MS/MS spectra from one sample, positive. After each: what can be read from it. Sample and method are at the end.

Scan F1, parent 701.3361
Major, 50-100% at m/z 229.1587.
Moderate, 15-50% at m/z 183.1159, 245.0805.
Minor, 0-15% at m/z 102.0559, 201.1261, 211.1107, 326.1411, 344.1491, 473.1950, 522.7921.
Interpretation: Unknown. tR 3.5 min.

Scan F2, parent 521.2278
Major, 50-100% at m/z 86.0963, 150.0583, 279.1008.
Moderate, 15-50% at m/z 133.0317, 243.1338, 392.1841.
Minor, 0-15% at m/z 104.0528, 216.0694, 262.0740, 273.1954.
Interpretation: Fragments: 392.1841 C16H30N3O6S+, 243.1338 C11H19N2O4+, 150.0583 C5H12NO2S+, 133.0317 C5H9O2S+, 104.0528 C4H10NS+, 86.0963 C5H12N+. C21H37N4O9S+; most likely C21H36N4O9S as [M+H]+. No structure assigned. Class: Carboxylic acids and derivatives. tR 3.6 min.

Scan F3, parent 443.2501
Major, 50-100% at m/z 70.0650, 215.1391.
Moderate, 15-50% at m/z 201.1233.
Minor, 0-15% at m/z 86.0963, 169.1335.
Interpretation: Main product ions: 215.1391 C10H19N2O3+, 201.1233 C9H17N2O3+, 70.0650 C4H8N+. C20H35N4O7+; most likely C20H34N4O7 as [M+H]+. No structure assigned. tR 3.6 min.

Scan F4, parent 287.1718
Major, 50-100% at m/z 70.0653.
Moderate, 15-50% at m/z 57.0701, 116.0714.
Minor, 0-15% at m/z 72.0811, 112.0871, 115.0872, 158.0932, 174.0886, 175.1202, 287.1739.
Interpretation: Main product ions: 116.0714 C5H10NO2+, 115.0872 C5H11N2O+, 112.0871 C5H10N3+, 72.0811 C4H10N+, 70.0653 C4H8N+, 57.0701 C4H9+. Level 3: related to the [M+H]+ ion of Arg-C5:0, CCCCC(=O)NC(CCCNC(=N)N)C(=O)O, with +CO (+27.9949 Da). (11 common, 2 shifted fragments) That gives C12H22N4O4 ([M+H]+). The formula is firmer than the structure. tR 3.6 min.

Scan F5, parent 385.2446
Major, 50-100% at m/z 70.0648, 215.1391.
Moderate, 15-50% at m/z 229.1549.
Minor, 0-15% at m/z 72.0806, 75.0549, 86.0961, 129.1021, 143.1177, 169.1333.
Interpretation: Fragment formulas: 229.1549 C11H21N2O3+, 215.1391 C10H19N2O3+, 143.1177 C7H15N2O+, 70.0648 C4H8N+. C18H33N4O5+; most likely C18H32N4O5 as [M+H]+. No structure assigned. tR 3.6 min.
Ranked candidates for C18H32N4O5 [M+H]+: CCC(C)C(NC(=O)CN)C(=O)N1CCCC1C(=O)NC(C(=O)O)C(C)C (in silico) (13%); CC(C)CC(NC(=O)CN)C(=O)N1CCCC1C(=O)NC(C(=O)O)C(C)C (in silico) (5%); something else (82%)

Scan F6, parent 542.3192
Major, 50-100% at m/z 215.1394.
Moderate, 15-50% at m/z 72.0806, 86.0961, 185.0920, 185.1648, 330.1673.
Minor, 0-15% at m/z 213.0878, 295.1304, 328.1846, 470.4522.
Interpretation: Fragments: 215.1394 C10H19N2O3+, 185.1648 C10H21N2O+, 86.0961 C5H12N+, 72.0806 C4H10N+. C25H44N5O8+; most likely C25H43N5O8 as [M+H]+. No structure assigned. Class: Polypeptides. tR 3.6 min.
Ranked candidates for C25H43N5O8 [M+H]+: CCC(C)C(NC(=O)C(N)C(C)C)C(=O)NC(CC(=O)O)C(=O)N1CCCC1C(=O)NC(C(=O)O)C(C)C (in silico) (6%); CC(C)CC(NC(=O)C(N)C(C)C)C(=O)NC(CC(=O)O)C(=O)N1CCCC1C(=O)NC(C(=O)O)C(C)C (in silico) (4%); something else (90%)

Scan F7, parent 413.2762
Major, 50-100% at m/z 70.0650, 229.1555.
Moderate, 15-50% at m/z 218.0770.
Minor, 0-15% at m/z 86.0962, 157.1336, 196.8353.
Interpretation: Main product ions: 229.1555 C11H21N2O3+, 218.0770 C7H12N3O5+, 157.1336 C8H17N2O+, 86.0962 C5H12N+, 70.0650 C4H8N+. C20H37N4O5+; most likely C20H36N4O5 as [M+H]+. No structure assigned. Class: Polypeptides. tR 3.7 min.

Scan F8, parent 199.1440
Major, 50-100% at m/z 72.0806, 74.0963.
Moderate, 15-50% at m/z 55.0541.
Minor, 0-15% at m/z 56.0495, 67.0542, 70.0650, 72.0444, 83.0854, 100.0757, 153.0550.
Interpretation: Fragments: 74.0963 C4H12N+, 72.0806 C4H10N+, 55.0541 C4H7+. Ion formula C10H19N2O2+; adduct and structure open. tR 3.7 min.

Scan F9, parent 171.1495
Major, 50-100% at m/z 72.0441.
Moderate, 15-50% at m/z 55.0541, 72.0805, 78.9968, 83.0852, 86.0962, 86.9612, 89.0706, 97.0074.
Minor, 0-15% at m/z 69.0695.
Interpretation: Fragment formulas: 89.0706 C3H9N2O+, 86.0962 C5H12N+, 83.0852 C6H11+, 72.0805 C4H10N+, 72.0441 C3H6NO+, 55.0541 C4H7+. C9H19N2O+; most likely C9H18N2O as [M+H]+. No structure assigned. tR 3.7 min.
Ranked candidates for C9H18N2O [M+H]+: 3-Cyclohexyl-1,1-dimethylurea, CN(C)C(=O)NC1CCCCC1 (38%); something else (62%)

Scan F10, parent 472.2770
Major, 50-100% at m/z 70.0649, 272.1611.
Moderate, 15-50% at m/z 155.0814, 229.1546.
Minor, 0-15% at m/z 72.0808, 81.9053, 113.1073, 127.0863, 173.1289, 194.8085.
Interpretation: Fragments: 272.1611 C12H22N3O4+, 229.1546 C11H21N2O3+, 155.0814 C7H11N2O2+, 70.0649 C4H8N+. C21H38N5O7+; most likely C21H37N5O7 as [M+H]+. No structure assigned. tR 3.7 min.

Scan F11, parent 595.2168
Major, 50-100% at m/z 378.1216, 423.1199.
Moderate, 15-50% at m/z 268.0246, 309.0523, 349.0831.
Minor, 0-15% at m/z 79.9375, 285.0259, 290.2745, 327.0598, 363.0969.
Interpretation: No annotation. tR 3.7 min.

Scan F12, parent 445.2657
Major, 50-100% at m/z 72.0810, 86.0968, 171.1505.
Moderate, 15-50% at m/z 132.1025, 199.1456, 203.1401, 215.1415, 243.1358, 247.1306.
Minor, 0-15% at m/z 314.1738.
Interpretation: Main product ions: 132.1025 C6H14NO2+, 86.0968 C5H12N+, 72.0810 C4H10N+. C20H37N4O7+; most likely C20H36N4O7 as [M+H]+. No structure assigned. tR 3.7 min.
Ranked candidates for C20H36N4O7 [M+H]+: CCC(C)C(NC(=O)C(CC(=O)O)NC(=O)C(NC(=O)C(N)C(C)C)C(C)C)C(=O)O (in silico) (9%); CCC(C)C(NC(=O)C(NC(=O)C(N)C(C)C)C(C)C)C(=O)NC(CC(=O)O)C(=O)O (6%); CC(C)CC(NC(=O)C(CC(=O)O)NC(=O)C(NC(=O)C(N)C(C)C)C(C)C)C(=O)O (in silico) (5%); something else (80%)

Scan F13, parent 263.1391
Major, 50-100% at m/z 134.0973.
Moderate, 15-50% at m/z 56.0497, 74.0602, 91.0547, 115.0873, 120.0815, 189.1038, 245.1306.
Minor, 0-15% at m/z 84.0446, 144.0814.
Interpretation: C14H19N2O3+; most likely C14H18N2O3 as [M+H]+. No structure assigned. Class: Carboxylic acids and derivatives. tR 3.7 min.
Ranked candidates for C14H18N2O3 [M+H]+: CN1C(=O)C(CCO)NC(=O)C1Cc1ccccc1 (in silico) (18%); something else (82%)

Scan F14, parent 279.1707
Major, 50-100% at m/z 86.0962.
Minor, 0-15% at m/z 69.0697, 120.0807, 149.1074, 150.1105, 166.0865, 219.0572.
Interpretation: Fragment formulas: 149.1074 C9H13N2+, 120.0807 C8H10N+, 86.0962 C5H12N+, 69.0697 C5H9+. C15H23N2O3+; most likely C15H22N2O3 as [M+H]+. No structure assigned. Class: Carboxylic acids and derivatives. tR 3.7 min.
Ranked candidates for C15H22N2O3 [M+H]+: H-Ile-Phe, CCC(C)C(N)C(=O)NC(Cc1ccccc1)C(=O)O (17%); H-Leu-Phe-OH, CC(C)CC(N)C(=O)NC(Cc1ccccc1)C(=O)O (6%); something else (77%)

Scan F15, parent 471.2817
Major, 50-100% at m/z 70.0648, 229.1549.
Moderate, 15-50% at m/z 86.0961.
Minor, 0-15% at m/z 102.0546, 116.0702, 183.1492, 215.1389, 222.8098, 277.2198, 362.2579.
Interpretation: Main product ions: 229.1549 C11H21N2O3+, 215.1389 C10H19N2O3+, 86.0961 C5H12N+, 70.0648 C4H8N+. Ion formula C22H39N4O7+; adduct and structure open. tR 3.8 min.

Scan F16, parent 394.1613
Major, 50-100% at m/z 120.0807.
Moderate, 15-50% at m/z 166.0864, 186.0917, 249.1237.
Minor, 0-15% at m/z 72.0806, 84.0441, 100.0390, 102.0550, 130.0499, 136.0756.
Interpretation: C18H24N3O7+; most likely C18H23N3O7 as [M+H]+. No structure assigned. tR 3.8 min.

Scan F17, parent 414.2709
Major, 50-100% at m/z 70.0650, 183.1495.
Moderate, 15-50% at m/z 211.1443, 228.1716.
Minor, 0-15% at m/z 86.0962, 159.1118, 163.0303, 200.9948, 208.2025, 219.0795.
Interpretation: Fragments: 183.1495 C10H19N2O+, 70.0650 C4H8N+. C19H36N5O5+; most likely C19H35N5O5 as [M+H]+. No structure assigned. tR 3.9 min.

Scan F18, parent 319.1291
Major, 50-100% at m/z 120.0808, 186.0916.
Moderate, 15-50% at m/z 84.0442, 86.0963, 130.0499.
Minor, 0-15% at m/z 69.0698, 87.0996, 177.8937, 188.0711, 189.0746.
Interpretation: Fragments: 186.0916 C12H12NO+, 130.0499 C5H8NO3+, 120.0808 C8H10N+, 86.0963 C5H12N+. Ion formula C16H19N2O5+; adduct and structure open. Class: Carboxylic acids and derivatives. tR 3.9 min.
Ranked candidates: CC(=O)NC(CCC(=O)NC(Cc1ccccc1)C(=O)O)C(=O)O as [M+H-H2O]+ (in silico) (13%); CC(=O)NC(Cc1ccccc1)C(=O)NC(CCC(=O)O)C(=O)O as [M+H-H2O]+ (7%); CC(=O)NC(Cc1ccccc1)C(=O)N1C(=O)CCC1C(=O)O as [M+H]+ (in silico) (4%); something else (76%)

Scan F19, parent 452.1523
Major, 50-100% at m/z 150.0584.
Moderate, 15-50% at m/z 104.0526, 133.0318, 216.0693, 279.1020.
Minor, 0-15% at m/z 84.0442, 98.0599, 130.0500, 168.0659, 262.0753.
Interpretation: Fragment formulas: 216.0693 C9H14NO3S+, 168.0659 C8H10NO3+, 150.0584 C5H12NO2S+, 133.0318 C5H9O2S+, 130.0500 C5H8NO3+, 104.0526 C4H10NS+. C17H30N3O7S2+; most likely C17H29N3O7S2 as [M+H]+. No structure assigned. Class: Carboxylic acids and derivatives. tR 4.0 min.
Ranked candidates for C17H29N3O7S2 [M+H]+: CSCCC(NC(=O)CCC(NC(=O)C(CCSC)NC(C)=O)C(=O)O)C(=O)O (in silico) (22%); something else (78%)

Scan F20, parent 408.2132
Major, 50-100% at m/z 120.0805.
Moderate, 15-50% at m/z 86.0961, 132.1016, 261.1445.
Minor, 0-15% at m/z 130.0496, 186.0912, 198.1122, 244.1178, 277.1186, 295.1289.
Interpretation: Peaks explained: 132.1016 C6H14NO2+, 120.0805 C8H10N+, 86.0961 C5H12N+. C20H30N3O6+; most likely C20H29N3O6 as [M+H]+. No structure assigned. Class: Carboxylic acids and derivatives. tR 4.0 min.
Ranked candidates for C20H29N3O6 [M+H]+: CC(C)CC(NC(=O)CCC(NC(=O)C(N)Cc1ccccc1)C(=O)O)C(=O)O (in silico) (16%); something else (84%)

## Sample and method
Species: Amycolatopsis japonicum
Acquired on: Orbitrap ID-X
Preparation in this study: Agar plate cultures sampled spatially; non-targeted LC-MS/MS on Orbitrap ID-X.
Setting: agar plate
Project: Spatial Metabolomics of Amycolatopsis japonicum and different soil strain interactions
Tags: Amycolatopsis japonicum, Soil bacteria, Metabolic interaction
